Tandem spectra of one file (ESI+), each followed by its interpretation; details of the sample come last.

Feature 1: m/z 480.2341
86.0971 290 C5H12N+
96.0450 143 C5H6NO+
130.0654 131 C9H8N+
164.1073 375 C10H14NO+
188.0708 275 C11H10NO2+
196.1334 185 C11H18NO2+
205.0975 197 C11H13N2O2+
210.0918 145 C14H12NO+
212.1281 151 C11H18NO3+
230.1389 522 C11H20NO4+
239.1390 122 C12H19N2O3+
283.1080 178
318.1814 167 C17H24N3O3+
396.1923 999 C22H26N3O4+
408.1924 168 C23H26N3O4+
426.2030 288 C23H28N3O5+
444.2135 617 C23H30N3O6+
462.2240 177 C23H32N3O7+
Assignment: C23H34N3O8+; most likely C23H33N3O8 as [M+H]+. No structure assigned. Class: Carboxylic acids and derivatives. tR 3.6 min.
Chance of each structure for C23H33N3O8 [M+H]+: CC(C)CC(NCC(=O)C(O)C(O)C(O)CO)C(=O)NC(Cc1c[nH]c2ccccc12)C(=O)O (in silico) (15%); CCC(C)C(NCC(=O)C(O)C(O)C(O)CO)C(=O)NC(Cc1c[nH]c2ccccc12)C(=O)O (in silico) (4%); none of these (81%)

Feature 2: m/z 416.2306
84.0815 500
86.0971 471
116.0711 146
119.0860 139 C9H11+
123.1172 252 C9H15+
145.0498 207 C6H9O4+
202.1077 999 C9H16NO4+
216.1236 197 C10H18NO4+
271.1697 385 C18H23O2+
289.1801 355 C18H25O3+
299.1645 151 C19H23O3+
317.1750 763 C19H25O4+
326.1873 202
345.1701 612 C20H25O5+
363.1805 600 C20H27O6+
372.1909 120
381.1913 966 C20H29O7+
416.2271 610 C20H34NO8+ (precursor)
Assignment: Composition C20H34NO8+; not identified further. tR 3.6 min.

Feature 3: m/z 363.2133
86.0971 28
96.0450 26
124.1123 30
150.0915 342 C9H12NO+
152.1071 111 C9H14NO+
164.1071 51 C10H14NO+
168.1020 82 C9H14NO2+
186.1126 336 C9H16NO3+
200.1283 24
204.1229 27
210.1126 74
231.1705 55 C11H23N2O3+
241.1547 72 C12H21N2O3+
263.1756 75 C15H23N2O2+
281.1861 68 C15H25N2O3+
309.1810 999 C16H25N2O4+
327.1916 96 C16H27N2O5+
345.2026 110 C16H29N2O6+
Assignment: C16H31N2O7+; most likely C16H30N2O7 as [M+H]+. No structure assigned. tR 3.7 min.

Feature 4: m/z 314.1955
84.0814 27 C5H10N+
86.0972 24
100.0763 36
128.0710 277 C6H10NO2+
130.0867 31 C6H12NO2+
250.1415 29
250.1803 24 C15H24NO2+
268.1910 999 C15H26NO3+
314.1953 593 C16H28NO5+ (precursor)
Assignment: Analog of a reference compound (CCC=CCCCNC(CCCC(=O)O)C(=O)O); mass difference +56.0262, +C3H4O. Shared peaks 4, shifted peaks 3. Formula C16H27NO5, [M+H]+. Treat the relationship as a lead only. tR 3.8 min.

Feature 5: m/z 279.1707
86.0971 999 C5H12N+
120.0812 186 C8H10N+
166.0865 139 C9H12NO2+
279.1717 89 C15H23N2O3+ (precursor)
Assignment: Composition C15H23N2O3+; not identified further. Class: Carboxylic acids and derivatives. tR 3.8 min.

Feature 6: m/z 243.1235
91.0548 76 C7H7+
105.0704 54 C8H9+
117.0702 54 C9H9+
119.0859 594 C9H11+
125.0601 43 C7H9O2+
133.1014 164 C10H13+
137.0963 170 C9H13O+
147.0807 90 C10H11O+
161.0963 437 C11H13O+
165.0913 511 C10H13O2+
172.0871 123
179.1068 999 C11H15O2+
189.0912 197 C12H13O2+
197.1172 43 C11H17O3+
207.1018 251 C12H15O3+
216.0771 107
225.1122 138 C12H17O4+
225.1411 33
Assignment: C12H19O5+; most likely C12H18O5 as [M+H]+. No structure assigned. tR 3.8 min.

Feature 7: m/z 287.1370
84.0815 24 C5H10N+
86.0971 26 C5H12N+
89.0427 16
95.0859 10
97.0652 11
100.0764 13
105.0703 24 C8H9+
114.0555 27 C5H8NO2+
116.0709 11
140.0685 32 C5H11NNaO2+
146.0602 32 C9H8NO+
148.0366 10
188.0685 355 C9H11NNaO2+
215.1257 99
241.0976 132
269.1284 69
269.1868 14
287.1378 999 C14H20N2NaO3+ (precursor)
Assignment: C14H20N2NaO3+; most likely C14H20N2O3 as [M+Na]+. No structure assigned. Class: Carboxylic acids and derivatives. tR 3.9 min.

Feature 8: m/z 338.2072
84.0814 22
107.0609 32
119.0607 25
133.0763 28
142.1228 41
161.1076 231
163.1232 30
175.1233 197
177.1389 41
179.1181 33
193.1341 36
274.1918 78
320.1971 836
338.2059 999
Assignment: Unknown. tR 4.0 min.

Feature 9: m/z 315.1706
80.0503 26 C5H6N+
84.0815 55 C5H10N+
86.0971 50 C5H12N+
95.0861 20 C7H11+
105.0704 207 C8H9+
116.0711 26 C5H10NO2+
120.0813 22 C8H10N+
132.0809 19 C9H10N+
136.0757 36 C8H10NO+
138.0553 53 C7H8NO2+
156.0657 52 C7H10NO3+
156.1020 24 C8H14NO2+
166.0866 158 C9H12NO2+
225.0763 39
280.1292 37
283.1081 124
297.1589 186
315.1711 999 C18H23N2O3+ (precursor)
Assignment: Composition C18H23N2O3+; not identified further. tR 4.0 min.

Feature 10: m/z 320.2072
85.0291 41 C4H5O2+
98.0970 69 C6H12N+
100.1127 46 C6H14N+
112.0762 39
122.0604 44 C7H8NO+
126.0553 84 C6H8NO2+
130.1230 48 C7H16NO+
140.0708 167 C7H10NO2+
168.1385 47 C10H18NO+
178.1228 70
196.1335 640
214.1440 140 C11H20NO3+
232.1546 102 C11H22NO4+
266.1751 74 C15H24NO3+
269.0335 57
284.1859 586 C15H26NO4+
302.1964 999 C15H28NO5+
320.2051 210 C15H30NO6+ (precursor)
Assignment: C15H30NO6+; most likely C15H29NO6 as [M+H]+. No structure assigned. tR 4.0 min.

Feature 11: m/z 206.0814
105.0703 26
118.0656 849 C8H8N+ from *c1c[nH]c2ccccc12
130.0654 576 C9H8N+ indolylmethyl (quinolinium)
131.0733 43
132.0811 188 C9H10N+ from *Cc1c[nH]c2ccccc12
142.0651 33 C10H8N+
144.0810 135 C10H10N+
146.0603 639 C9H8NO+
160.0759 950 C10H10NO+
170.0603 366 C11H8NO+
188.0361 39
188.0709 999 C11H10NO2+
188.1280 102
206.0815 604 C11H12NO3+ (precursor)
Assignment: C11H11NO3, seen as [M+H]+. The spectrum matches Indolelactic acid, O=C(O)C(O)Cc1c[nH]c2ccccc12 (MSI level 2). A positional isomer or stereoisomer could give the same spectrum. Compound class: Organoheterocyclic compounds / Indoles and derivatives. tR 4.0 min.

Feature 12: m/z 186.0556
84.0451 239
84.9604 38
85.0291 71
89.0391 66 C7H5+
91.0549 115
97.0290 65 C5H5O2+
98.0606 64
114.0554 80
117.0340 269 C8H5O+
126.0554 620
138.0550 49
140.0707 65
144.0658 131
145.0287 999 C9H5O2+
158.0603 150 C10H8NO+
168.0657 53
177.0072 44
186.0553 358 C11H8NO2+ (precursor)
Assignment: Composition C11H8NO2+; not identified further. tR 4.0 min.

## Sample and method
Sample origin: Mus musculus
MS platform: Q Exactive
Study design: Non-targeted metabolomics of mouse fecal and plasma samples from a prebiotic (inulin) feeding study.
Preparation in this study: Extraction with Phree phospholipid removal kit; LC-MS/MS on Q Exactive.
Extract: Phree phospholipid removal kit
Material: feces
Treatment: inulin prebiotic
Study: Plasma and Fecal Samples
Keywords: metabolomics, plasma
